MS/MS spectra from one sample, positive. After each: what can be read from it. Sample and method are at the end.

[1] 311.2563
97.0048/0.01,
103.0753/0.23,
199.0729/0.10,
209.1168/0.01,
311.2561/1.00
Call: Unknown. Elutes at 9.3 min.

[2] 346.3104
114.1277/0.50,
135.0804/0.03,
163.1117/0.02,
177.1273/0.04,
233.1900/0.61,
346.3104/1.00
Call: C23H40NO+; most likely C23H39NO as [M+H]+. No structure assigned. (p = 0.74). Elutes at 9.5 min.
Peak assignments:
346.3104 precursor
233.1900 C16H25O+
177.1273 C12H17O+
163.1117 C11H15O+
135.0804 C9H11O+
114.1277 C7H16N+

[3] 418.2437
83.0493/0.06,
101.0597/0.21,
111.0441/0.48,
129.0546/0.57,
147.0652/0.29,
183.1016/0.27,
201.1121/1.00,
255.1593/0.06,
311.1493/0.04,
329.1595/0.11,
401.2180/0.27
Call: [M+NH4]+ of C20H32O8. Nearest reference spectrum (AA-BD)2 cylic, O=C1CCCCC(=O)OCCCCOC(=O)CCCCC(=O)OCCCCO1; the fit is partial, so an isomer is as likely. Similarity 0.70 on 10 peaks. Elutes at 9.5 min.
Peak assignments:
401.2180 C20H33O8+ loss of NH3
255.1593 C14H23O4+
201.1121 C10H17O4+
183.1016 C10H15O3+
147.0652 C6H11O4+
129.0546 C6H9O3+
111.0441 C6H7O2+
101.0597 C5H9O2+
83.0493 C5H7O+

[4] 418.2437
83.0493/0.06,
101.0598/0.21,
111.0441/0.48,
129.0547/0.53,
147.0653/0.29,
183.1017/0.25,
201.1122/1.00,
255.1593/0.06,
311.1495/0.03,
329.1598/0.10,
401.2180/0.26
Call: The ion is C20H36NO8+. (p = 1.00). Elutes at 9.6 min.
Peak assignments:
401.2180 C20H33O8+ loss of NH3
329.1598 C16H25O7+ loss of C4H11NO
255.1593 C14H23O4+
201.1122 C10H17O4+
183.1017 C10H15O3+
147.0653 C6H11O4+
129.0547 C6H9O3+
111.0441 C6H7O2+
101.0598 C5H9O2+
83.0493 C5H7O+

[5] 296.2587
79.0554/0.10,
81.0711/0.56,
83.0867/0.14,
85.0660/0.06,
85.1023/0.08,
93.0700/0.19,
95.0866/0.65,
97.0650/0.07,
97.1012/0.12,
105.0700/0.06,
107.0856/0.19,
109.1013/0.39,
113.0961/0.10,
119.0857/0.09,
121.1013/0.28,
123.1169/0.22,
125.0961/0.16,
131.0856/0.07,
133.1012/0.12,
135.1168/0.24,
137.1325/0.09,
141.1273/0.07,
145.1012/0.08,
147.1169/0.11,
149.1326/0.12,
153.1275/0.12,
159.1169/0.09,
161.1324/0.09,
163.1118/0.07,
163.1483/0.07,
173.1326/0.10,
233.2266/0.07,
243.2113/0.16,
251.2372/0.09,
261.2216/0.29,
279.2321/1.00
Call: The ion is C18H34NO2+. (p = 1.00). Elutes at 10.3 min.
Peak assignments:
279.2321 C18H31O2+ loss of NH3
261.2216 C18H29O+ loss of H2O + NH3
251.2372 C17H31O+ loss of CH3NO
243.2113 C18H27+ loss of 2 H2O + NH3
233.2266 C17H29+ loss of CH5NO2
163.1483 C12H19+
161.1324 C12H17+
159.1169 C12H15+
153.1275 C10H17O+
149.1326 C11H17+
147.1169 C11H15+
145.1012 C11H13+
141.1273 C9H17O+
137.1325 C10H17+
135.1168 C10H15+
133.1012 C10H13+
131.0856 C10H11+
125.0961 C8H13O+
123.1169 C9H15+
121.1013 C9H13+
119.0857 C9H11+
113.0961 C7H13O+
109.1013 C8H13+
107.0856 C8H11+
105.0700 C8H9+
97.1012 C7H13+
97.0650 C6H9O+
93.0700 C7H9+

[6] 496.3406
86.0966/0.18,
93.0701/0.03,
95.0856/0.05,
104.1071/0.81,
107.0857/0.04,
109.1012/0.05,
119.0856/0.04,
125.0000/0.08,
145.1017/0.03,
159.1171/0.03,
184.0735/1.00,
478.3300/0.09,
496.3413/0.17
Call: Level 3: LPC 16:0 | C24H50NO7P | [M+H]+. Elutes at 10.4 min.
Peak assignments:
496.3413 precursor
478.3300 C24H49NO6P+ loss of H2O
184.0735 C5H15NO4P+
125.0000 C2H6O4P+
109.1012 C8H13+
104.1071 C5H14NO+
95.0856 C7H11+
86.0966 C5H12N+

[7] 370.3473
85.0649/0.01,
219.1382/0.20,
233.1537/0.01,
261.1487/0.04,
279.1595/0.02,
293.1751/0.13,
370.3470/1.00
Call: Unknown. Elutes at 10.4 min.

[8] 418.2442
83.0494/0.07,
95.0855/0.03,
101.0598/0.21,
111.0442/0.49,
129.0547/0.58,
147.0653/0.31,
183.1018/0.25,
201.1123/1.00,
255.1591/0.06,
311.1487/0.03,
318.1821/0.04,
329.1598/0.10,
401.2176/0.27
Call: The ion is C20H36NO8+. (p = 1.00). Elutes at 10.4 min.
Peak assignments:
401.2176 C20H33O8+ loss of NH3
329.1598 C16H25O7+ loss of C4H11NO
255.1591 C14H23O4+
201.1123 C10H17O4+
183.1018 C10H15O3+
147.0653 C6H11O4+
129.0547 C6H9O3+
111.0442 C6H7O2+
101.0598 C5H9O2+
83.0494 C5H7O+

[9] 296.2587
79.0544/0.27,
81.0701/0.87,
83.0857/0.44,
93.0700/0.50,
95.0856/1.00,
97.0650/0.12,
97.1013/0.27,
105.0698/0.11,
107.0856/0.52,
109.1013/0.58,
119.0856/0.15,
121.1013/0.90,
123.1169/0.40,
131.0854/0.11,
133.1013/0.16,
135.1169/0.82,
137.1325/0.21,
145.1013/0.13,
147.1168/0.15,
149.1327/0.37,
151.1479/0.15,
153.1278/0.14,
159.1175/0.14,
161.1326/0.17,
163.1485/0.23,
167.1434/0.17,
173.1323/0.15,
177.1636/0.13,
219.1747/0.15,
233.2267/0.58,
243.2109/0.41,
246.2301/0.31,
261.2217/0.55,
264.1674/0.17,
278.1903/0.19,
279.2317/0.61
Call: The ion is C18H34NO2+. (p = 0.98). Elutes at 10.5 min.
Peak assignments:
279.2317 C18H31O2+ loss of NH3
261.2217 C18H29O+ loss of H2O + NH3
243.2109 C18H27+ loss of 2 H2O + NH3
233.2267 C17H29+ loss of CH5NO2
219.1747 C15H23O+ loss of C3H11NO
177.1636 C13H21+
167.1434 C11H19O+
163.1485 C12H19+
161.1326 C12H17+
159.1175 C12H15+
153.1278 C10H17O+
151.1479 C11H19+
149.1327 C11H17+
147.1168 C11H15+
145.1013 C11H13+
137.1325 C10H17+
135.1169 C10H15+
133.1013 C10H13+
131.0854 C10H11+
123.1169 C9H15+
121.1013 C9H13+
119.0856 C9H11+
109.1013 C8H13+
107.0856 C8H11+
105.0698 C8H9+
97.1013 C7H13+
97.0650 C6H9O+
95.0856 C7H11+
93.0700 C7H9+
83.0857 C6H11+
81.0701 C6H9+
79.0544 C6H7+

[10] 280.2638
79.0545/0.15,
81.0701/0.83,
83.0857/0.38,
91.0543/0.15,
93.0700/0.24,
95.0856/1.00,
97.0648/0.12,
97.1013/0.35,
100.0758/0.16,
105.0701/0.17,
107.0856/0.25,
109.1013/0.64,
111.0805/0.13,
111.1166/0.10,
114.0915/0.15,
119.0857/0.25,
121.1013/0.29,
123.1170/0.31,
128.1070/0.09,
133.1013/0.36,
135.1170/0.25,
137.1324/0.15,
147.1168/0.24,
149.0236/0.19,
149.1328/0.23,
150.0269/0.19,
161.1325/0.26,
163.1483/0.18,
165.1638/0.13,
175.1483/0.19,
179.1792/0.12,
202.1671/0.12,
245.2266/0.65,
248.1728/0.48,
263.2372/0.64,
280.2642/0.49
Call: The ion is C18H34NO+. (p = 0.99). Elutes at 10.5 min.
Peak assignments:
280.2642 precursor
263.2372 C18H31O+ loss of NH3
245.2266 C18H29+ loss of H2O + NH3
179.1792 C13H23+
165.1638 C12H21+
163.1483 C12H19+
149.1328 C11H17+
147.1168 C11H15+
137.1324 C10H17+
135.1170 C10H15+
133.1013 C10H13+
128.1070 C7H14NO+
123.1170 C9H15+
121.1013 C9H13+
119.0857 C9H11+
114.0915 C6H12NO+
111.1166 C8H15+
111.0805 C7H11O+
109.1013 C8H13+
107.0856 C8H11+
105.0701 C8H9+
100.0758 C5H10NO+
97.1013 C7H13+
97.0648 C6H9O+
95.0856 C7H11+
93.0700 C7H9+
91.0543 C7H7+
83.0857 C6H11+
81.0701 C6H9+
79.0545 C6H7+

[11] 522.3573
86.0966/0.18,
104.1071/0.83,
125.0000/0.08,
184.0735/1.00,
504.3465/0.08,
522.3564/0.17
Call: Level 3: LPC 18:1 | C26H52NO7P | [M+H]+. Elutes at 10.5 min.
Peak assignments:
522.3564 precursor
504.3465 C26H51NO6P+ loss of H2O
184.0735 C5H15NO4P+
125.0000 C2H6O4P+
104.1071 C5H14NO+
86.0966 C5H12N+

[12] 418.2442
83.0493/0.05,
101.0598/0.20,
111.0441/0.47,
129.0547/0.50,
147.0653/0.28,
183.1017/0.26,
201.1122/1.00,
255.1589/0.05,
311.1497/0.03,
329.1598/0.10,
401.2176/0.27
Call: The ion is C20H36NO8+. (p = 1.00). Elutes at 10.5 min.
Peak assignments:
401.2176 C20H33O8+ loss of NH3
329.1598 C16H25O7+ loss of C4H11NO
255.1589 C14H23O4+
201.1122 C10H17O4+
183.1017 C10H15O3+
147.0653 C6H11O4+
129.0547 C6H9O3+
111.0441 C6H7O2+
101.0598 C5H9O2+
83.0493 C5H7O+

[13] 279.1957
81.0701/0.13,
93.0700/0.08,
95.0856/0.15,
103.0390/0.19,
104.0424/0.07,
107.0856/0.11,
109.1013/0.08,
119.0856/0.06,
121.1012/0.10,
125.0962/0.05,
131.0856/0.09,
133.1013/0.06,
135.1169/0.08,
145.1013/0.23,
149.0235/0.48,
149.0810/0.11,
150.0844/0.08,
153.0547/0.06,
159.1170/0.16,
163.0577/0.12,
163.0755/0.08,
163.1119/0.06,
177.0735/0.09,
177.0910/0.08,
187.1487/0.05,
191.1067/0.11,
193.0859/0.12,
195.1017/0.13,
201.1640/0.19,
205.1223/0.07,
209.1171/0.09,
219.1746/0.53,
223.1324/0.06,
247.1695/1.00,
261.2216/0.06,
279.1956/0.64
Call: The ion is C17H27O3+. (p = 1.00). Elutes at 10.5 min.
Peak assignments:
279.1956 precursor
247.1695 C16H23O2+ loss of CH4O
223.1324 C13H19O3+ loss of C4H8
219.1746 C15H23O+ loss of C2H4O2
209.1171 C12H17O3+ loss of C5H10
205.1223 C13H17O2+ loss of C4H10O
201.1640 C15H21+ loss of C2H6O3
195.1017 C11H15O3+ loss of C6H12
193.0859 C11H13O3+ loss of C6H14
191.1067 C12H15O2+ loss of C5H12O
187.1487 C14H19+ loss of C3H8O3
177.0910 C11H13O2+
163.1119 C11H15O+
163.0755 C10H11O2+
159.1170 C12H15+
153.0547 C8H9O3+
145.1013 C11H13+
135.1169 C10H15+
133.1013 C10H13+
131.0856 C10H11+
125.0962 C8H13O+
121.1012 C9H13+
119.0856 C9H11+
109.1013 C8H13+
107.0856 C8H11+
103.0390 C4H7O3+
95.0856 C7H11+
93.0700 C7H9+
81.0701 C6H9+

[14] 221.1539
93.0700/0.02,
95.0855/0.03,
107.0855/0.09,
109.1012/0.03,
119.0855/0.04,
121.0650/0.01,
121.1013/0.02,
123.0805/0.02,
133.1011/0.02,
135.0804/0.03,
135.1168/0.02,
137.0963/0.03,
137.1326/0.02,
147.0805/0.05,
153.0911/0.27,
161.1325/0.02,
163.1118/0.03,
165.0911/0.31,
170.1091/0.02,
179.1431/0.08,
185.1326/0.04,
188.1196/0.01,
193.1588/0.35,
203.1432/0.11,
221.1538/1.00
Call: The ion is C14H21O2+. (p = 1.00). Elutes at 10.6 min.
Peak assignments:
221.1538 precursor
203.1432 C14H19O+ loss of H2O
193.1588 C13H21O+ loss of CO
185.1326 C14H17+ loss of 2 H2O
179.1431 C12H19O+ loss of C2H2O
165.0911 C10H13O2+ loss of C4H8
163.1118 C11H15O+ loss of C3H6O
161.1325 C12H17+ loss of C2H4O2
153.0911 C9H13O2+ loss of C5H8
147.0805 C10H11O+ loss of C4H10O
137.1326 C10H17+ loss of C4H4O2
137.0963 C9H13O+ loss of C5H8O
135.1168 C10H15+ loss of C4H6O2
135.0804 C9H11O+ loss of C5H10O
133.1011 C10H13+ loss of C4H8O2
123.0805 C8H11O+ loss of C6H10O
121.1013 C9H13+
119.0855 C9H11+
109.1012 C8H13+
107.0855 C8H11+
95.0855 C7H11+
93.0700 C7H9+

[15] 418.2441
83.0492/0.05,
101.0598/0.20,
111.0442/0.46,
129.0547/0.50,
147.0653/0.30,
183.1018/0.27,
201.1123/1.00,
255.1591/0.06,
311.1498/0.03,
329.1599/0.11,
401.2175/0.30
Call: Level 3: C20H32O8 | [M+NH4]+ | (AA-BD)2 cylic or isomer | O=C1CCCCC(=O)OCCCCOC(=O)CCCCC(=O)OCCCCO1. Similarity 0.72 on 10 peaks. Elutes at 10.7 min.
Peak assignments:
401.2175 C20H33O8+ loss of NH3
255.1591 C14H23O4+
201.1123 C10H17O4+
183.1018 C10H15O3+
147.0653 C6H11O4+
129.0547 C6H9O3+
111.0442 C6H7O2+
101.0598 C5H9O2+
83.0492 C5H7O+

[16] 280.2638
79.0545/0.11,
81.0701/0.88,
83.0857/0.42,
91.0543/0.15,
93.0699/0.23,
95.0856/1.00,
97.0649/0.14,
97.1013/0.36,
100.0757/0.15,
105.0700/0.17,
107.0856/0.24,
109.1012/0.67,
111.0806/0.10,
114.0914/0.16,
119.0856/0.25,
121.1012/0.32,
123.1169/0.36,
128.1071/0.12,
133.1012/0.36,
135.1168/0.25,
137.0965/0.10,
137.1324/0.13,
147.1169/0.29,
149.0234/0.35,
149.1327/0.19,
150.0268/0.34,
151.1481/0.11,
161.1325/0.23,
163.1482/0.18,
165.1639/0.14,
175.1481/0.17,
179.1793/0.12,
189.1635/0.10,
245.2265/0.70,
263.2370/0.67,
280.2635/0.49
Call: The ion is C18H34NO+. (p = 0.99). Elutes at 10.7 min.
Peak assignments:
280.2635 precursor
263.2370 C18H31O+ loss of NH3
245.2265 C18H29+ loss of H2O + NH3
179.1793 C13H23+
165.1639 C12H21+
163.1482 C12H19+
151.1481 C11H19+
149.1327 C11H17+
147.1169 C11H15+
137.1324 C10H17+
137.0965 C9H13O+
135.1168 C10H15+
133.1012 C10H13+
128.1071 C7H14NO+
123.1169 C9H15+
121.1012 C9H13+
119.0856 C9H11+
114.0914 C6H12NO+
111.0806 C7H11O+
109.1012 C8H13+
107.0856 C8H11+
105.0700 C8H9+
100.0757 C5H10NO+
97.1013 C7H13+
97.0649 C6H9O+
95.0856 C7H11+
93.0699 C7H9+
91.0543 C7H7+
83.0857 C6H11+
81.0701 C6H9+
79.0545 C6H7+

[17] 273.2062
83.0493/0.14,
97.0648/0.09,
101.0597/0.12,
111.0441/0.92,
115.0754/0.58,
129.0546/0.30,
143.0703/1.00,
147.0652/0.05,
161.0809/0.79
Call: C15H29O4+; most likely C15H28O4 as [M+H]+. No structure assigned. (p = 0.99). Elutes at 10.8 min.
Peak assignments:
161.0809 C7H13O4+
147.0652 C6H11O4+
143.0703 C7H11O3+
129.0546 C6H9O3+
115.0754 C6H11O2+
111.0441 C6H7O2+
101.0597 C5H9O2+
97.0648 C6H9O+
83.0493 C5H7O+

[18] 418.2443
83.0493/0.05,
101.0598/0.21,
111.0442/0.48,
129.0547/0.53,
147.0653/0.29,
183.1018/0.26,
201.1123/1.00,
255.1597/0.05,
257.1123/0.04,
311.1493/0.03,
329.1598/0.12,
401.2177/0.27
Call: [M+NH4]+ of C20H32O8. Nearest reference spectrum (AA-BD)2 cylic, O=C1CCCCC(=O)OCCCCOC(=O)CCCCC(=O)OCCCCO1; the fit is partial, so an isomer is as likely. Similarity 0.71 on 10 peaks. Elutes at 10.8 min.
Peak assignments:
401.2177 C20H33O8+ loss of NH3
255.1597 C14H23O4+
201.1123 C10H17O4+
183.1018 C10H15O3+
147.0653 C6H11O4+
129.0547 C6H9O3+
111.0442 C6H7O2+
101.0598 C5H9O2+
83.0493 C5H7O+

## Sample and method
Source given for the study: environmental samples
MS platform: Q Exactive
Study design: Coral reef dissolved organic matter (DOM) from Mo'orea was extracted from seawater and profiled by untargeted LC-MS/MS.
Material: seawater DOM (PPL extract)
Method: Q Exactive LC-MS/MS, PPL extract
Setting: coral reef, Mo'orea
Title: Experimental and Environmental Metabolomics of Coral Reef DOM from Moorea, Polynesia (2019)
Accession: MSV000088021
